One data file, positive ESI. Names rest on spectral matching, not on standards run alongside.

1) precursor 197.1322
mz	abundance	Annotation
55.0551	210	C4H7+
105.0702	140	C8H9+ loss of C7H8
107.0859	180	C8H11+ loss of C7H6
141.0697	550	C11H9+ loss of C4H8
143.0854	390	C11H11+ loss of C4H6
150.9688	200
153.0697	420	C12H9+ loss of C3H8
154.0774	300
155.0853	1949	C12H11+ loss of C3H6
156.0933	410	C12H12+•
157.1012	180	C12H13+ loss of C3H4
167.0854	1949	C13H11+ loss of C2H6
168.0932	600	C13H12+•
169.1008	1320	C13H13+ loss of C2H4
173.9844	150
179.0853	350
179.1057	190
181.0645	140
181.1010	240	C14H13+ loss of CH4
182.0742	230
182.1089	3130	C14H14+•
197.1323	10000	C15H17+ (precursor)
What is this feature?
Ion formula C15H17+; adduct and structure open. Confidence 1.00. Collision energy 27.5.

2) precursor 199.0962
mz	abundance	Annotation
55.0186	1980	C3H3O+
55.0551	1990	C4H7+
67.0549	4121	C5H7+
69.0343	2200	C4H5O+
71.0498	1710	C4H7O+
74.0970	1870
79.0548	5942	C6H7+
81.0705	2671	C6H9+
83.0497	3269	C5H7O+
85.0654	1290	C5H9O+
91.0546	2250	C7H7+
93.0704	2959	C7H9+
95.0496	6968	C6H7O+
105.0701	1460	C8H9+ loss of C2H6O4
107.0858	6411	C8H11+ loss of C2H4O4
109.0651	2820	C7H9O+ loss of C3H6O3
111.0443	2419	C6H7O2+ loss of C4H8O2
117.0700	1600	C9H9+ loss of CH6O4
121.0648	2061	C8H9O+ loss of C2H6O3
121.1014	1390	C9H13+ loss of CH2O4
123.0441	3191	C7H7O2+ loss of C3H8O2
125.0964	1160	C8H13O+ loss of C2H2O3
129.0546	1980	C6H9O3+ loss of C4H6O
135.0804	7798	C9H11O+ loss of CH2O2 + H2O
141.0545	10000	C7H9O3+ loss of C3H6O
153.0909	2300	C9H13O2+ loss of CH2O2
163.0753	8008	C10H11O2+ loss of 2 H2O
181.0857	4150	C10H13O3+ loss of H2O
What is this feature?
C10H15O4+; most likely C10H14O4 as [M+H]+. No structure assigned. Confidence 0.84. Collision energy 27.5.

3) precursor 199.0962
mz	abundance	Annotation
55.0186	1980	C3H3O+
55.0551	1990	C4H7+
67.0549	4121	C5H7+
69.0343	2200	C4H5O+
71.0498	1710	C4H7O+
74.0970	1870
79.0548	5942	C6H7+
81.0705	2671	C6H9+
83.0497	3269	C5H7O+
85.0654	1290	C5H9O+
91.0546	2250	C7H7+
93.0704	2959	C7H9+
95.0496	6968	C6H7O+
105.0701	1460	C8H9+ loss of C2H6O4
107.0858	6411	C8H11+ loss of C2H4O4
109.0651	2820	C7H9O+ loss of C3H6O3
111.0443	2419	C6H7O2+ loss of C4H8O2
117.0700	1600	C9H9+ loss of CH6O4
121.0648	2061	C8H9O+ loss of C2H6O3
121.1014	1390	C9H13+ loss of CH2O4
123.0441	3191	C7H7O2+ loss of C3H8O2
125.0964	1160	C8H13O+ loss of C2H2O3
129.0546	1980	C6H9O3+ loss of C4H6O
135.0804	7798	C9H11O+ loss of CH2O2 + H2O
141.0545	10000	C7H9O3+ loss of C3H6O
153.0909	2300	C9H13O2+ loss of CH2O2
163.0753	8008	C10H11O2+ loss of 2 H2O
181.0857	4150	C10H13O3+ loss of H2O
What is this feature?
C10H15O4+; most likely C10H14O4 as [M+H]+. No structure assigned. Confidence 0.84. Collision energy 27.5.

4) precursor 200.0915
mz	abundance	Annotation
55.0550	1880	C4H7+
65.0393	2240	C5H5+
67.0549	4919	C5H7+
79.0548	1541	C6H7+
83.0497	3921	C5H7O+
91.0545	1639	C7H7+
93.0339	2360	C6H5O+
93.0703	1560	C7H9+
94.0656	2000	C6H8N+
95.0495	2871	C6H7O+
98.9756	1220
108.0809	1790	C7H10N+ loss of C2H4O4
110.0603	3589	C6H8NO+ loss of C3H6O3
111.0442	2759	C6H7O2+ loss of C3H7NO2
119.0497	920	C8H7O+ loss of CH7NO3
120.0808	1920	C8H10N+ loss of CH4O4
121.0284	1639	C7H5O2+ loss of C2H9NO2
121.0649	890	C8H9O+ loss of CH5NO3
122.0602	4309	C7H8NO+ loss of C2H6O3
136.0756	8862	C8H10NO+ loss of CH2O2 + H2O
138.0910	1680	C8H12NO+ loss of CH2O3
139.0388	2859	C7H7O3+ loss of C2H7NO
140.0704	6821	C7H10NO2+ loss of C2H4O2
147.0439	940	C9H7O2+ loss of 2 H2O + NH3
154.0858	910	C8H12NO2+ loss of CH2O2
164.0704	7578	C9H10NO2+ loss of 2 H2O
182.0810	4370	C9H12NO3+ loss of H2O
200.0915	10000	C9H14NO4+ (precursor)
What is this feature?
Ion formula C9H14NO4+; adduct and structure open. Confidence 0.92. Collision energy 27.5.

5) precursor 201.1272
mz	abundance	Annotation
67.0549	750	C5H7+
81.0704	650	C6H9+
91.0547	970	C7H7+
93.0703	610	C7H9+
105.0702	1100	C8H9+ loss of C6H8O
109.1013	690	C8H13+ loss of C6H4O
117.0699	590	C9H9+ loss of C5H8O
119.0856	2130	C9H11+ loss of C5H6O
128.0620	500
129.0699	990	C10H9+ loss of C4H8O
131.0855	3569	C10H11+ loss of C4H6O
133.1012	4189	C10H13+ loss of C4H4O
143.0854	3711	C11H11+ loss of C3H6O
144.0934	760
145.0647	520	C10H9O+ loss of C4H8
145.1010	3301	C11H13+ loss of C3H4O
157.1009	560	C12H13+ loss of C2H4O
158.1089	4741	C12H14+•
159.0804	1110	C11H11O+ loss of C3H6
159.1168	1150	C12H15+ loss of C2H2O
171.0803	1180	C12H11O+ loss of C2H6
172.0881	1290	C12H12O+•
173.0965	1370	C12H13O+ loss of C2H4
173.1324	10000	C13H17+ loss of CO
183.1164	500	C14H15+ loss of H2O
186.1038	4241	C13H14O+•
201.1272	7612	C14H17O+ (precursor)
Annotation?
Ion formula C14H17O+; adduct and structure open. Confidence 1.00. Collision energy 27.5.

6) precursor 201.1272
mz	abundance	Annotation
91.0547	880	C7H7+
93.0704	490	C7H9+
105.0701	1060	C8H9+ loss of C6H8O
117.0701	470	C9H9+ loss of C5H8O
119.0856	1970	C9H11+ loss of C5H6O
128.0620	410
129.0699	900	C10H9+ loss of C4H8O
131.0855	3589	C10H11+ loss of C4H6O
133.1011	3730	C10H13+ loss of C4H4O
143.0854	3330	C11H11+ loss of C3H6O
144.0933	840
145.1010	3091	C11H13+ loss of C3H4O
157.1012	520	C12H13+ loss of C2H4O
158.1089	4150	C12H14+•
159.0804	1110	C11H11O+ loss of C3H6
159.1168	990	C12H15+ loss of C2H2O
171.0804	1110	C12H11O+ loss of C2H6
172.0881	1240	C12H12O+•
173.0965	1270	C12H13O+ loss of C2H4
173.1324	10000	C13H17+ loss of CO
186.1038	4141	C13H14O+•
201.1272	7412	C14H17O+ (precursor)
Identity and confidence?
Ion formula C14H17O+; adduct and structure open. Confidence 1.00. Collision energy 27.5.

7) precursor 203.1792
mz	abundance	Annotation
55.0550	980	C4H7+
67.0549	2400	C5H7+
69.0706	1370	C5H9+
79.0549	1030	C6H7+
81.0705	4919	C6H9+
83.0860	450	C6H11+
91.0548	1620	C7H7+
93.0703	2209	C7H9+
95.0860	6890	C7H11+
105.0702	8501	C8H9+ loss of C7H14
107.0858	3711	C8H11+ loss of C7H12
109.1014	4331	C8H13+ loss of C7H10
119.0856	5059	C9H11+ loss of C6H12
121.1014	1990	C9H13+ loss of C6H10
123.1170	1030	C9H15+ loss of C6H8
131.0855	370	C10H11+ loss of C5H12
133.1011	4260	C10H13+ loss of C5H10
135.1168	550	C10H15+ loss of C5H8
145.1012	550	C11H13+ loss of C4H10
147.1167	7881	C11H15+ loss of C4H8
160.1243	430
161.1325	2380	C12H17+ loss of C3H6
175.1484	1040	C13H19+ loss of C2H4
203.1794	10000	C15H23+ (precursor)
Identity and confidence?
Ion formula C15H23+; adduct and structure open. Confidence 1.00. Collision energy 27.5.

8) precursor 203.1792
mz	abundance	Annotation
55.0550	750	C4H7+
67.0550	830	C5H7+
69.0706	600	C5H9+
79.0548	470	C6H7+
81.0705	1520	C6H9+
91.0547	970	C7H7+
93.0703	810	C7H9+
95.0860	3259	C7H11+
105.0702	6592	C8H9+ loss of C7H14
107.0858	1510	C8H11+ loss of C7H12
109.1013	1479	C8H13+ loss of C7H10
119.0856	4490	C9H11+ loss of C6H12
121.1013	1060	C9H13+ loss of C6H10
131.0853	620	C10H11+ loss of C5H12
133.1011	3191	C10H13+ loss of C5H10
145.1010	700	C11H13+ loss of C4H10
147.1167	10000	C11H15+ loss of C4H8
160.1250	480
161.1324	1230	C12H17+ loss of C3H6
203.1793	6421	C15H23+ (precursor)
Which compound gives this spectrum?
Ion formula C15H23+; adduct and structure open. Confidence 1.00. Collision energy 27.5.

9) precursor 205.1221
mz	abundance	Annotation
91.0547	1190	C7H7+
93.0703	4851	C7H9+
121.0649	10000	C8H9O+ loss of C5H8O
149.0232	680
159.1168	780	C12H15+ loss of CH2O2
187.1116	620	C13H15O+ loss of H2O
205.1221	2209	C13H17O2+ (precursor)
What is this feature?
Ion formula C13H17O2+; adduct and structure open. Confidence 1.00. Collision energy 27.5.

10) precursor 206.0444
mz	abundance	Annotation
132.0443	2791	C8H6NO+ loss of C2H2O3
178.0497	10000	C9H8NO3+ loss of CO
206.0445	5259	C10H8NO4+ (precursor)
What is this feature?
[M+H]+ of xanthurenic acid (C10H7NO4); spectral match. O=C(O)c1cc(O)c2cccc(O)c2n1. Collision energy 27.5.

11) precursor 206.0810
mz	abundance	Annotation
91.0547	360	C7H7+
96.0448	1040	C5H6NO+
105.0701	290	C8H9+
115.0544	1020	C9H7+ loss of C2H5NO3
117.0702	700	C9H9+ loss of C2H3NO3
118.0656	260	C8H8N+ loss of C3H4O3
119.0495	230	C8H7O+ loss of C3H5NO2
123.0442	460	C7H7O2+ loss of C4H5NO
132.0808	270	C9H10N+ loss of C2H2O3
133.0647	250	C9H9O+ loss of C2H3NO2
135.0442	370	C8H7O2+ loss of C3H5NO
143.0491	1030	C10H7O+ loss of CH5NO2
145.0285	280	C9H5O2+ loss of C2H7NO
145.0645	1010	C10H9O+ loss of CH3NO2
146.0597	570	C9H8NO+ loss of C2H4O2
147.0441	470	C9H7O2+ loss of C2H5NO
160.0755	550	C10H10NO+ loss of CH2O2
161.0596	2549	C10H9O2+ loss of CH3NO
163.0392	1479	C9H7O3+ loss of C2H5N
163.0627	1710	C9H9NO2+•
163.0753	360	C10H11O2+ loss of HNCO
164.0704	680	C9H10NO2+ loss of C2H2O
178.0490	280	C9H8NO3+ loss of C2H4
178.0859	480	C10H12NO2+ loss of CO
188.0704	980	C11H10NO2+ loss of H2O
189.0547	790	C11H9O3+ loss of NH3
191.0574	1190	C10H9NO3+•
206.0810	10000	C11H12NO3+ (precursor)
Which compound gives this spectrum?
Ion formula C11H12NO3+; adduct and structure open. Confidence 0.98. Collision energy 27.5.

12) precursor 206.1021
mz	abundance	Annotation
55.0187	1520	C3H3O+
56.9656	4099
57.0343	2581	C3H5O+
58.0660	1760	C3H8N+
61.0292	2469	C2H5O2+
69.0343	2839	C4H5O+
73.0291	3359	C3H5O2+
84.0450	6899	C4H6NO+
85.0290	4570	C4H5O2+
96.0812	6851	C6H10N+
97.0288	1580	C5H5O2+
98.9758	4719
116.9862	2739
119.0182	4509
122.0602	2209	C7H8NO+ loss of CH8O4
124.0758	4551	C7H10NO+ loss of CH6O4
128.0231	3701
128.9859	1490
142.0862	5439	C7H12NO2+ loss of CH2O2 + H2O
160.0967	5361	C7H14NO3+ loss of CH2O2
170.0811	5879	C8H12NO3+ loss of 2 H2O
174.0745	2350
178.0499	1820
188.0916	3621	C8H14NO4+ loss of H2O
189.0070	1500
190.0864	1639
201.0069	1670
206.1022	10000	C8H16NO5+ (precursor)
Identity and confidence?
C8H16NO5+; most likely C8H15NO5 as [M+H]+. No structure assigned. Confidence 0.93. Collision energy 27.5.

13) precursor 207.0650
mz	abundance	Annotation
65.0393	990	C5H5+
79.0549	650	C6H7+
89.0391	700	C7H5+
91.0547	10000	C7H7+
105.0701	1290	C8H9+
115.0545	800	C9H7+ loss of C2H4O4
118.0414	1040	C8H6O+•
119.0493	8691	C8H7O+ loss of C3H4O3
119.0856	800	C9H11+ loss of C2O4
123.0442	4131	C7H7O2+ loss of C4H4O2
132.0207	790
135.0439	590	C8H7O2+ loss of C3H4O2
143.0491	810	C10H7O+ loss of CH2O2 + H2O
147.0439	7759	C9H7O2+ loss of C2H4O2
149.0232	1620	C8H5O3+ loss of C3H6O
157.0396	610
161.0596	5010	C10H9O2+ loss of CH2O2
161.0957	850
162.0543	870
164.0467	740
166.0499	660
175.0389	7759	C10H7O3+ loss of CH4O
179.0698	1390	C10H11O3+ loss of CO
180.0652	750
189.0909	740
190.0496	1050
192.0415	2629	C10H8O4+•
207.0646	5249	C11H11O4+ (precursor)
What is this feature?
Ion formula C11H11O4+; adduct and structure open. Class: Cinnamic acids and derivatives. Confidence 1.00. Collision energy 27.5.

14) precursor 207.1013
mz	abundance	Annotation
91.0547	1150	C7H7+
105.0701	1070	C8H9+
107.0857	580	C8H11+
109.0649	500	C7H9O+ loss of C5H6O2
119.0856	820	C9H11+ loss of C3H4O3
121.0649	530	C8H9O+ loss of C4H6O2
121.1011	500	C9H13+ loss of C3H2O3
129.0698	610	C10H9+ loss of C2H6O3
131.0492	520	C9H7O+ loss of C3H8O2
146.0724	550
147.1166	650
148.0515	450
149.0960	1570	C10H13O+ loss of C2H2O2
161.0595	10000	C10H9O2+ loss of C2H6O
161.0958	2310	C11H13O+ loss of CH2O2
161.1323	610
189.0908	2581	C12H13O2+ loss of H2O
189.1269	850
What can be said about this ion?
C12H15O3+; most likely C12H14O3 as [M+H]+. No structure assigned. Confidence 0.96. Collision energy 27.5.
Chance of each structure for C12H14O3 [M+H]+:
43% COc1cc(CCCO)cc2ccoc12
57% not listed

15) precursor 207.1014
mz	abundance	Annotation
67.0550	1390	C5H7+
69.0342	1290	C4H5O+
79.0549	1930	C6H7+
81.0705	2771	C6H9+
91.0547	5068	C7H7+
93.0703	2959	C7H9+
95.0496	1490	C6H7O+
95.0860	1070	C7H11+
105.0702	8672	C8H9+
107.0496	1080	C7H7O+
107.0858	5400	C8H11+
109.0651	1830	C7H9O+ loss of C5H6O2
119.0493	1490	C8H7O+ loss of C4H8O2
119.0857	3330	C9H11+ loss of C3H4O3
121.0650	1420	C8H9O+ loss of C4H6O2
121.1013	1100	C9H13+ loss of C3H2O3
123.0805	1230	C8H11O+ loss of C4H4O2
128.0623	1350	C10H8+•
133.0648	3040	C9H9O+ loss of C3H6O2
133.1012	6460	C10H13+ loss of C2H2O3
137.0960	1080	C9H13O+ loss of C3H2O2
143.0854	2590	C11H11+ loss of CH2O2 + H2O
147.0807	1220	C10H11O+ loss of C2H4O2
151.0751	1150	C9H11O2+ loss of C3H4O
161.0960	10000	C11H13O+ loss of CH2O2
163.1116	1670	C11H15O+ loss of CO2
189.0908	2500	C12H13O2+ loss of H2O
207.1016	2710	C12H15O3+ (precursor)
Identity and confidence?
Ion formula C12H15O3+; adduct and structure open. Confidence 1.00. Collision energy 27.5.

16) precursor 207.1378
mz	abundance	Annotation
67.0548	1110	C5H7+
79.0548	1550	C6H7+
81.0705	3220	C6H9+
85.0290	10000	C4H5O2+
91.0547	5142	C7H7+
93.0704	1770	C7H9+
105.0701	5190	C8H9+
107.0859	1740	C8H11+
109.1014	1440	C8H13+ loss of C5H6O2
119.0495	2971	C8H7O+ loss of C5H12O
119.0857	5220	C9H11+ loss of C4H8O2
121.1014	2430	C9H13+ loss of C4H6O2
123.0804	1370	C8H11O+ loss of C5H8O
123.1171	5698	C9H15+ loss of C4H4O2
125.0596	1150	C7H9O2+ loss of C6H10
131.0857	1940	C10H11+ loss of C3H8O2
143.0859	1490	C11H11+ loss of C2H8O2
145.1013	1990	C11H13+ loss of C2H6O2
147.0442	2030
147.0801	2010	C10H11O+ loss of C3H8O
147.1167	5518	C11H15+ loss of C2H4O2
149.0957	1591	C10H13O+ loss of C3H6O
156.0930	2030	C12H12+•
163.1114	1420	C11H15O+ loss of C2H4O
174.1037	1379	C12H14O+•
175.0388	2340
189.1272	5200	C13H17O+ loss of H2O
207.1378	9702	C13H19O2+ (precursor)
Identity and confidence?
Ion formula C13H19O2+; adduct and structure open. Confidence 1.00. Collision energy 27.5.

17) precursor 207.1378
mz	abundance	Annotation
67.0549	3669	C5H7+
79.0548	1010	C6H7+
81.0704	1331	C6H9+
85.0290	3000	C4H5O2+
85.0652	1150	C5H9O+
91.0547	2050	C7H7+
93.0703	1970	C7H9+
95.0860	10000	C7H11+
105.0702	3091	C8H9+
107.0858	3679	C8H11+
109.0652	920	C7H9O+ loss of C6H10O
119.0856	4370	C9H11+ loss of C4H8O2
121.0650	770	C8H9O+ loss of C5H10O
121.1013	2700	C9H13+ loss of C4H6O2
123.0805	7461	C8H11O+ loss of C5H8O
123.1169	2480	C9H15+ loss of C4H4O2
131.0856	1040	C10H11+ loss of C3H8O2
137.0961	830	C9H13O+ loss of C4H6O
145.1012	850	C11H13+ loss of C2H6O2
147.0803	1400	C10H11O+ loss of C3H8O
147.1166	2849	C11H15+ loss of C2H4O2
149.0960	9941	C10H13O+ loss of C3H6O
156.0930	860
161.1325	3049	C12H17+ loss of CH2O2
165.1275	1570	C11H17O+ loss of C2H2O
171.1166	1040	C13H15+ loss of 2 H2O
189.1272	3730	C13H17O+ loss of H2O
207.1378	6851	C13H19O2+ (precursor)
Identity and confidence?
Ion formula C13H19O2+; adduct and structure open. Confidence 1.00. Collision energy 27.5.
Chance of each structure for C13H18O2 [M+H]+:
8% 4-Oxo-b-ionone, CC(=O)C=CC1=C(C)C(=O)CCC1(C)C
5% 3,5,5-trimethyl-4-[(E)-3-oxobut-1-enyl]cyclohex-2-en-1-one, CC(=O)C=CC1C(C)=CC(=O)CC1(C)C
87% not listed

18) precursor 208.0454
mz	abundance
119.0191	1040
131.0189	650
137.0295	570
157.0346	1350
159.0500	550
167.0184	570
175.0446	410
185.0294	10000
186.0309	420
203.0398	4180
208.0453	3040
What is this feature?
Not annotated. Collision energy 27.5.

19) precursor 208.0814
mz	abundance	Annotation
56.0503	1790	C3H6N+
56.9656	2330
67.0549	1420	C5H7+
68.0502	1710	C4H6N+
69.0342	1510	C4H5O+
70.0294	1790	C3H4NO+
71.0499	1379	C4H7O+
80.0501	4221	C5H6N+
81.0341	1910	C5H5O+
82.0658	1600	C5H8N+
83.0497	1660	C5H7O+
84.0449	8472	C4H6NO+
85.0289	4629	C4H5O2+
87.0446	1680	C4H7O2+
98.0604	2090	C5H8NO+
99.0444	2159	C5H7O2+
100.0397	3921	C4H6NO2+
108.0446	2830	C6H6NO+
112.0395	4351	C5H6NO2+ loss of C2H8O4
123.0119	1591
126.0549	3811	C6H8NO2+ loss of CH6O4
141.0220	1460
144.0654	2581	C6H10NO3+ loss of CH2O2 + H2O
154.0495	2030	C7H8NO3+ loss of 3 H2O
162.0760	5010	C6H12NO4+ loss of CH2O2
172.0603	8979	C7H10NO4+ loss of 2 H2O
190.0708	4160	C7H12NO5+ loss of H2O
208.0813	10000	C7H14NO6+ (precursor)
Identity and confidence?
C7H14NO6+; most likely C7H13NO6 as [M+H]+. No structure assigned. Confidence 0.93. Collision energy 27.5.
Chance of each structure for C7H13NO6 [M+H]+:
14% O=C(O)C1(O)CC(O)C(O)C(NO)C1 (in silico)
8% 2-(hydroxyiminomethyl)-6-(hydroxymethyl)oxane-3,4,5-triol, OCC1OC(C=NO)C(O)C(O)C1O
5% 3,4,5,6-tetrahydroxy-7-(hydroxymethyl)azepan-2-one, O=C1NC(CO)C(O)C(O)C(O)C1O
4% OCC(O)C1OC(C=NO)C(O)C1O
69% not listed

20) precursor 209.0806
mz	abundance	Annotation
55.0187	1760	C3H3O+
55.0550	1040	C4H7+
65.0393	1210	C5H5+
67.0550	1331	C5H7+
79.0550	1450	C6H7+
81.0705	2371	C6H9+
91.0547	5688	C7H7+
93.0340	2260	C6H5O+
93.0704	4260	C7H9+
95.0496	3301	C6H7O+
95.0860	2070	C7H11+
97.0652	1689	C6H9O+
103.0545	2460	C8H7+
106.0416	8159	C7H6O+•
107.0859	2330	C8H11+
109.0650	1490	C7H9O+
121.0649	8179	C8H9O+ loss of C3H4O3
121.1013	1429	C9H13+ loss of C2O4
125.0598	2371	C7H9O2+ loss of C4H4O2
134.0360	1230	C8H6O2+•
135.1168	1720
137.0596	1450	C8H9O2+ loss of C3H4O2
149.0596	10000	C9H9O2+ loss of C2H4O2
153.0909	2250	C9H13O2+ loss of C2O2
177.0544	4341	C10H9O3+ loss of CH4O
181.0862	1710	C10H13O3+ loss of CO
191.1428	1541
209.0795	1930	C11H13O4+ (precursor)
Annotation?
Ion formula C11H13O4+; adduct and structure open. Confidence 1.00. Collision energy 27.5.

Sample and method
Species named by the depositors: Kadsura longipedunculata
Acquired on: Q Exactive
Dataset: Reference metabolome of Kadsura longipedunculata, several tissues, redundant spectra removed
